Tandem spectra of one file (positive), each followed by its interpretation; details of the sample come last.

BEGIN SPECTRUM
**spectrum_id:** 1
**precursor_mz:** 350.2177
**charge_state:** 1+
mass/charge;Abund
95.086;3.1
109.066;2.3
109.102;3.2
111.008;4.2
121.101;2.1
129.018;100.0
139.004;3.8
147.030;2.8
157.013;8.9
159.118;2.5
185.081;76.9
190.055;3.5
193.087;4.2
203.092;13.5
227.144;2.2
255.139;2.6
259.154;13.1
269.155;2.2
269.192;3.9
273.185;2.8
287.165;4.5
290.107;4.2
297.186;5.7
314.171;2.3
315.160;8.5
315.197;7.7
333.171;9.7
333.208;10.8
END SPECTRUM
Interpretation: C16H32NO7+; most likely C16H28O7 as [M+NH4]+. No structure assigned. Estimated probability 0.99. RT 524 s.
Peak formulas, by exact mass: 111.008 C5H3O3+; 129.018 C5H5O4+; 157.013 C6H5O5+; 185.081 C9H13O4+; 203.092 C9H15O5+; 259.154 C13H23O5+ (loss of C3H9NO2)

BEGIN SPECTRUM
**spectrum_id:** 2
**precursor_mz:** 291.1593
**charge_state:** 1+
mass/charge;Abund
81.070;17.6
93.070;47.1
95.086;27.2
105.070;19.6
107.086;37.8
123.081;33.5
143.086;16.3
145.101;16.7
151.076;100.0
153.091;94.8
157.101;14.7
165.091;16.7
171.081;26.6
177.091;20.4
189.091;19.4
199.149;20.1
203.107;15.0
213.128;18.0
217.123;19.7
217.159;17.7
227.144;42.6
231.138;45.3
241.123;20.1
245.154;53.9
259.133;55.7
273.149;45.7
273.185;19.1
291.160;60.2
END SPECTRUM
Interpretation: Composition C17H23O4+; not identified further. May be an in-source fragment. Estimated probability 1.00. RT 528 s.
Peak formulas, by exact mass: 81.070 C6H9+; 93.070 C7H9+; 95.086 C7H11+; 105.070 C8H9+; 107.086 C8H11+; 123.081 C8H11O+; 143.086 C11H11+; 145.101 C11H13+; 151.076 C9H11O2+; 153.091 C9H13O2+; 157.101 C12H13+; 165.091 C10H13O2+; 171.081 C12H11O+; 177.091 C11H13O2+; 189.091 C12H13O2+; 199.149 C15H19+ (loss of C2H4O4); 203.107 C13H15O2+ (loss of C4H8O2); 213.128 C15H17O+ (loss of C2H6O3); 217.123 C14H17O2+ (loss of C3H6O2); 217.159 C15H21O+ (loss of C2H2O3); 227.144 C16H19O+ (loss of CH2O2 + H2O); 231.138 C15H19O2+ (loss of C2H4O2); 241.123 C16H17O2+ (loss of CH6O2); 245.154 C16H21O2+ (loss of CH2O2); 259.133 C16H19O3+ (loss of CH4O); 273.149 C17H21O3+ (loss of H2O); 291.160 C17H23O4+ (precursor)

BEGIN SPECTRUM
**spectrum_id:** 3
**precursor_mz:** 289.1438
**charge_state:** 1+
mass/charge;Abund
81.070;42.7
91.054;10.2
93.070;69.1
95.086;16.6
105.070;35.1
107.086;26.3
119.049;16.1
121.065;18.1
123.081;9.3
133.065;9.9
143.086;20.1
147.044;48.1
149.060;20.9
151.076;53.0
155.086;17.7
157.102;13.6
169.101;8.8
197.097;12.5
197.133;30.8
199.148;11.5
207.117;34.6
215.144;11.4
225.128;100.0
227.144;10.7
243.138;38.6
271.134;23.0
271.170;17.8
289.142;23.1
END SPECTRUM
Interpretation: C17H21O4+; most likely C17H20O4 as [M+H]+. No structure assigned. Estimated probability 0.79. RT 529 s.
Peak formulas, by exact mass: 81.070 C6H9+; 91.054 C7H7+; 93.070 C7H9+; 95.086 C7H11+; 105.070 C8H9+; 107.086 C8H11+; 119.049 C8H7O+; 121.065 C8H9O+; 123.081 C8H11O+; 133.065 C9H9O+; 143.086 C11H11+; 147.044 C9H7O2+; 149.060 C9H9O2+; 151.076 C9H11O2+; 155.086 C12H11+; 157.102 C12H13+; 169.101 C13H13+; 197.097 C14H13O+ (loss of C3H8O3); 197.133 C15H17+ (loss of C2H4O4); 199.148 C15H19+ (loss of C2H2O4); 207.117 C16H15+ (loss of CH6O4); 215.144 C15H19O+ (loss of C2H2O3); 225.128 C16H17O+ (loss of CH2O2 + H2O); 227.144 C16H19O+ (loss of CH2O3); 243.138 C16H19O2+ (loss of CH2O2); 271.134 C17H19O3+ (loss of H2O); 289.142 C17H21O4+ (precursor)

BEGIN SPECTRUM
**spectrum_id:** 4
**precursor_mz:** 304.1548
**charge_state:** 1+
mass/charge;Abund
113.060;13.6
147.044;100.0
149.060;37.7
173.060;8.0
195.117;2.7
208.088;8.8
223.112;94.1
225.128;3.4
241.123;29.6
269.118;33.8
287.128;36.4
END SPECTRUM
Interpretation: C17H22NO4+; most likely C17H18O4 as [M+NH4]+. No structure assigned. Estimated probability 0.95. RT 530 s.
Peak formulas, by exact mass: 113.060 C6H9O2+; 147.044 C9H7O2+; 149.060 C9H9O2+; 173.060 C11H9O2+; 223.112 C16H15O+ (loss of CH7NO3); 241.123 C16H17O2+ (loss of CH5NO2); 269.118 C17H17O3+ (loss of H2O + NH3); 287.128 C17H19O4+ (loss of NH3)

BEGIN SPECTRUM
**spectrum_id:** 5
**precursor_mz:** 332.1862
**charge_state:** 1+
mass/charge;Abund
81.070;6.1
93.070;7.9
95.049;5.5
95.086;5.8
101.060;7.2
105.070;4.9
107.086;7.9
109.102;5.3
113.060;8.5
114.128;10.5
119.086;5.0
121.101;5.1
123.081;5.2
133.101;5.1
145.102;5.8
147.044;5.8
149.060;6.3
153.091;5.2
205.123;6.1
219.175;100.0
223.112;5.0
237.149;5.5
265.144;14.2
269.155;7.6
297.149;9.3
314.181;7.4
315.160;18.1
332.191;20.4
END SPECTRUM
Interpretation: Composition C19H26NO4+; not identified further. Estimated probability 1.00. RT 531 s.
Peak formulas, by exact mass: 81.070 C6H9+; 93.070 C7H9+; 95.049 C6H7O+; 95.086 C7H11+; 101.060 C5H9O2+; 105.070 C8H9+; 107.086 C8H11+; 109.102 C8H13+; 113.060 C6H9O2+; 119.086 C9H11+; 121.101 C9H13+; 123.081 C8H11O+; 133.101 C10H13+; 145.102 C11H13+; 147.044 C9H7O2+; 149.060 C9H9O2+; 153.091 C9H13O2+; 205.123 C13H17O2+; 219.175 C15H23O+; 223.112 C16H15O+; 237.149 C14H21O3+ (loss of C5H5NO); 265.144 C15H21O4+ (loss of C4H5N); 297.149 C19H21O3+ (loss of H2O + NH3); 315.160 C19H23O4+ (loss of NH3)

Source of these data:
Source given for the study: environmental samples
Acquired on: Q Exactive
Study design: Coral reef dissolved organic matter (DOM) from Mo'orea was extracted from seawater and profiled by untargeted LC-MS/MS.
Material: seawater DOM (PPL extract)
Setting: coral reef, Mo'orea
Method: Q Exactive LC-MS/MS, PPL extract
Project: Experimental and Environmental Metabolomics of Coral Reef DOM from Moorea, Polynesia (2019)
